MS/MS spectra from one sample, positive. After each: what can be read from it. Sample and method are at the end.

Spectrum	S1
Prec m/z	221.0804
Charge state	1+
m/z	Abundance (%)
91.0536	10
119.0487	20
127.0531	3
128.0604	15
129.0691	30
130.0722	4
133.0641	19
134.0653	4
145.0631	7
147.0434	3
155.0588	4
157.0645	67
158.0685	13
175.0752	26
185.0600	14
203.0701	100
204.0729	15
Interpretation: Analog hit: Dihydrocitrinone | Cc1c(O)c(C(=O)O)c(O)c2c1C(C)C(C)OC2=O | [M+H]+ | delta -46.0055 | -CH2O2. Ion C12H13O4+, neutral C12H12O4. The formula is firmer than the structure. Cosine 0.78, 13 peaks. Retention time: 3.0 min.

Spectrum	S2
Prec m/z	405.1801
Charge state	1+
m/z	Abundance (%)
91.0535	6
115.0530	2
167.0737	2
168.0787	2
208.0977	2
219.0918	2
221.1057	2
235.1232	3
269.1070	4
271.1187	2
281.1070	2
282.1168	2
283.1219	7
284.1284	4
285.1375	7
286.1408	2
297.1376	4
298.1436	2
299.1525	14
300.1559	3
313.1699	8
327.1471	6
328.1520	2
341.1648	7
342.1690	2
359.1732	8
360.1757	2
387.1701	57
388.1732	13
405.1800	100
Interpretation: C24H25N2O4+; most likely C24H24N2O4 as [M+H]+. No structure assigned. Estimated probability 0.97. Retention time: 3.5 min.

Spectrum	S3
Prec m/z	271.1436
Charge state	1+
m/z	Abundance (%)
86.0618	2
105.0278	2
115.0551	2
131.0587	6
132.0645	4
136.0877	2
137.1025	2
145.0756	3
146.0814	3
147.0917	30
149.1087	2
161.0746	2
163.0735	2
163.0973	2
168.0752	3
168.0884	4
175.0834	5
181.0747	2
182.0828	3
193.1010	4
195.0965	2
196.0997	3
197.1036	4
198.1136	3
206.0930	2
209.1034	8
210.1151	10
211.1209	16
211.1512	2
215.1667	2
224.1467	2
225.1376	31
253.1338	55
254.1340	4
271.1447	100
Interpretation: C16H19N2O2+; most likely C16H18N2O2 as [M+H]+. No structure assigned. Estimated probability 0.96. Retention time: 3.1 min.

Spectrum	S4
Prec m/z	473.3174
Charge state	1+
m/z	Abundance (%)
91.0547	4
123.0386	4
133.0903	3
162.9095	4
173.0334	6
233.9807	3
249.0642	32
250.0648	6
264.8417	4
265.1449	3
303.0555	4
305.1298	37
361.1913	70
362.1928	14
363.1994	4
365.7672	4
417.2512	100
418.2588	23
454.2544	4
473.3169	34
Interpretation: Main product ions: 417.2512 C25H38O3P+, 361.1913 C21H30O3P+. C29H46O3P+; most likely C29H45O3P as [M+H]+. No structure assigned. Class: Benzene and substituted derivatives. Estimated probability 0.90. Retention time: 7.6 min.
Chance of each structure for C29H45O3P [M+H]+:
CC(C)(C)c1ccc(OP(C)(=O)Oc2ccc(C(C)(C)C)cc2C(C)(C)C)c(C(C)(C)C)c1: 25%
bis(2,4-ditert-butylphenyl) methyl phosphite, COP(Oc1ccc(C(C)(C)C)cc1C(C)(C)C)Oc1ccc(C(C)(C)C)cc1C(C)(C)C: 14%
Cc1cc(C(C)(C)C)c(OP(O)Oc2ccc(C(C)(C)C)cc2C(C)(C)C)c(C(C)(C)C)c1: 11%
something else: 50%

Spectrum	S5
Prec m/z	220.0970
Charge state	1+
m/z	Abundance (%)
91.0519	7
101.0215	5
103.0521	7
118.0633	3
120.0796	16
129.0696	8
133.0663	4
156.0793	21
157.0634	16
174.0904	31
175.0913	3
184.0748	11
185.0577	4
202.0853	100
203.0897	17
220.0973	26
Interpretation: Main product ions: 202.0853 C12H12NO2+, 184.0748 C12H10NO+, 174.0904 C11H12NO+, 157.0634 C11H9O+, 156.0793 C11H10N+, 129.0696 C10H9+. Ion formula C12H14NO3+; adduct and structure open. Estimated probability 0.99. Retention time: 2.9 min.

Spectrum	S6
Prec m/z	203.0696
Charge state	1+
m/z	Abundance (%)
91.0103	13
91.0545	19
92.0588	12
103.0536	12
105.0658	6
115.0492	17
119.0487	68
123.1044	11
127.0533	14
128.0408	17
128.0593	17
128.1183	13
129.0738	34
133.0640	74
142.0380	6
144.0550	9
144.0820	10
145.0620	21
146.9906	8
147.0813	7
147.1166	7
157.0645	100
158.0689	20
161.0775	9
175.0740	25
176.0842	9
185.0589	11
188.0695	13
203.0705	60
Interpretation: Ion formula C12H11O3+; adduct and structure open. Estimated probability 1.00. Retention time: 3.1 min.
Chance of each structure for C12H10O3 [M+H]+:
2-Naphthoxyacetic acid, O=C(O)COc1ccc2ccccc2c1: 7%
3-hydroxychimaphilin, CC1=C(O)c2cc(C)ccc2C(=O)C1=O: 4%
something else: 89%

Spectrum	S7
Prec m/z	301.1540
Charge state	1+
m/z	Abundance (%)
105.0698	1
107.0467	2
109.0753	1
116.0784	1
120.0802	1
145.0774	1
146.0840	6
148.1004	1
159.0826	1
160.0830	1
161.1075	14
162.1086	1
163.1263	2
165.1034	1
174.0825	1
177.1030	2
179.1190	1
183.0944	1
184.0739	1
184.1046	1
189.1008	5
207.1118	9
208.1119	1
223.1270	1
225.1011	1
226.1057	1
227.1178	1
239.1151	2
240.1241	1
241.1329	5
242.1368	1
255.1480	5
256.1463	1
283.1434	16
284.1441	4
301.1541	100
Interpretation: C17H21N2O3+; most likely C17H20N2O3 as [M+H]+. No structure assigned. Estimated probability 0.99. Retention time: 2.9 min.

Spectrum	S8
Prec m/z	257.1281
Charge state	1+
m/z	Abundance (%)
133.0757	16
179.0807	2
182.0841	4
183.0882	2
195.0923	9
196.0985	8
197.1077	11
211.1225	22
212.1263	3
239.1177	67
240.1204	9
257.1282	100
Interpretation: Fragment formulas: 239.1177 C15H15N2O+, 211.1225 C14H15N2+, 197.1077 C13H13N2+, 195.0923 C13H11N2+, 133.0757 C8H9N2+. Ion formula C15H17N2O2+; adduct and structure open. Estimated probability 1.00. Retention time: 3.0 min.

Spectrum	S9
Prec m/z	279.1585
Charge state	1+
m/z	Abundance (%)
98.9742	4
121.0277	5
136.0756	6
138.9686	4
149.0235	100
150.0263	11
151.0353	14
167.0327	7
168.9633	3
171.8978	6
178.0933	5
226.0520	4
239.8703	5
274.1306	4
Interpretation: Peaks explained: 167.0327 C8H7O4+, 149.0235 C8H5O3+, 121.0277 C7H5O2+. C16H23O4+; most likely C16H22O4 as [M+H]+. No structure assigned. Class: Benzene and substituted derivatives. Estimated probability 0.91. Retention time: 5.1 min.
Chance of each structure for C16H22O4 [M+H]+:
di-sec-butyl phthalate, CCC(C)OC(=O)c1ccccc1C(=O)OC(C)CC: 12%
Diisobutyl phthalate, CC(C)COC(=O)c1ccccc1C(=O)OCC(C)C: 10%
2-(4-methylheptan-2-yloxycarbonyl)benzoic acid, CCCC(C)CC(C)OC(=O)c1ccccc1C(=O)O: 4%
CCCC(OC(=O)c1ccccc1C(=O)O)C(C)CC: 3%
something else: 71%

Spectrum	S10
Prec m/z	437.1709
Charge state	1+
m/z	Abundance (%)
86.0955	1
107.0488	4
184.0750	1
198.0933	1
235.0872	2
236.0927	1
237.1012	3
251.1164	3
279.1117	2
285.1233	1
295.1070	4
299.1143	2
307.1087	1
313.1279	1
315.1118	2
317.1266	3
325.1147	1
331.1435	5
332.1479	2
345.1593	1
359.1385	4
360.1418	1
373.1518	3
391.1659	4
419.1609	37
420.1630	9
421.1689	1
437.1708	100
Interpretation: Fragments: 419.1609 C24H23N2O5+, 331.1435 C21H19N2O2+. C24H25N2O6+; most likely C24H24N2O6 as [M+H]+. No structure assigned. Estimated probability 0.94. Retention time: 2.9 min.

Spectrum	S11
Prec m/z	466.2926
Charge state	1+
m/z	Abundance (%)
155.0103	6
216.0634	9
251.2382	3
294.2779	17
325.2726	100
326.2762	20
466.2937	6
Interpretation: Fragment formulas: 325.2726 C20H37O3+, 294.2779 C19H36NO+, 155.0103 C3H8O5P+. [M+H]+ of LPE 17:1, C22H44NO7P (rule-based lipid annotation). Retention time: 4.6 min.

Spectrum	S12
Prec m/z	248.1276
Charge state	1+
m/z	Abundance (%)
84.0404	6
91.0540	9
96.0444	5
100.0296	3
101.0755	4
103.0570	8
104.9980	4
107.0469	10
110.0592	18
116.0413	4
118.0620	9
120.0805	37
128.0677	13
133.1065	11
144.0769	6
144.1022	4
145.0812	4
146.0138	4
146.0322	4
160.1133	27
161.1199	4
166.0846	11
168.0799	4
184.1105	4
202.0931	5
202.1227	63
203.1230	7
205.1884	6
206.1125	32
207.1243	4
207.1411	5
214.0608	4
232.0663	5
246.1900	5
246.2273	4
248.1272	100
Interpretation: C14H18NO3+; most likely C14H17NO3 as [M+H]+. No structure assigned. Class: Carboxylic acids and derivatives. Estimated probability 0.91. Retention time: 3.0 min.

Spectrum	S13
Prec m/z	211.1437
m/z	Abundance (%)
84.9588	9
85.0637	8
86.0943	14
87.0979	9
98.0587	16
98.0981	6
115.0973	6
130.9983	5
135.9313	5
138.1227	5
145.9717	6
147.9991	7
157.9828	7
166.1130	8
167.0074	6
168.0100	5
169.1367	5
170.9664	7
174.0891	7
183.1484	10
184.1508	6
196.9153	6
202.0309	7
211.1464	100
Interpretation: No annotation. Retention time: 4.0 min.

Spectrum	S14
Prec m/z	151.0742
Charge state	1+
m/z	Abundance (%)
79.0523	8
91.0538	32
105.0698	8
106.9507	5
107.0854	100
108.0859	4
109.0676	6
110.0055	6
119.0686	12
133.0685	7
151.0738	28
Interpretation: C9H11O2+; most likely C9H10O2 as [M+H]+. No structure assigned. Class: Benzene and substituted derivatives. Estimated probability 0.97. Retention time: 3.1 min.
Chance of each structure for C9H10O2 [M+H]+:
3,4-Dimethylbenzoic acid, Cc1ccc(C(=O)O)cc1C: 23%
Hydrocinnamic acid, O=C(O)CCc1ccccc1: 9%
3,5-dimethylbenzoic acid, Cc1cc(C)cc(C(=O)O)c1: 8%
2,3-dimethylbenzoic acid, Cc1cccc(C(=O)O)c1C: 7%
2,4-dimethylbenzoic acid, Cc1ccc(C(=O)O)c(C)c1: 5%
something else: 48%

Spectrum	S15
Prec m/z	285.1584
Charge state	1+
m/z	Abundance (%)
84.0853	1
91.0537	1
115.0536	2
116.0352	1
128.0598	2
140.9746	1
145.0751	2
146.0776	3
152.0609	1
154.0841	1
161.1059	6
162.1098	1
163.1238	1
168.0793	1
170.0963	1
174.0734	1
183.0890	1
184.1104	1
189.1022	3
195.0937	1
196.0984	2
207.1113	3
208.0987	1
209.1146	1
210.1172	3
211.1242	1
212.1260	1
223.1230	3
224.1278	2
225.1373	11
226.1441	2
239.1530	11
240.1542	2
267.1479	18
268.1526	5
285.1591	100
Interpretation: C17H21N2O2+; most likely C17H20N2O2 as [M+H]+. No structure assigned. Estimated probability 0.97. Retention time: 3.4 min.

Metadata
Study organism: Homo sapiens
MS platform: maXis
Extract: SPE, 100% methanol elution
Strain: Klebsiella sp. OBRC7
Method: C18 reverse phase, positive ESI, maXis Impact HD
Medium: reinforced clostridial medium
Material: culture supernatant
Setting: aerobic
Data set: HMP cultures full set
Keywords: bacteria, cultures, gut
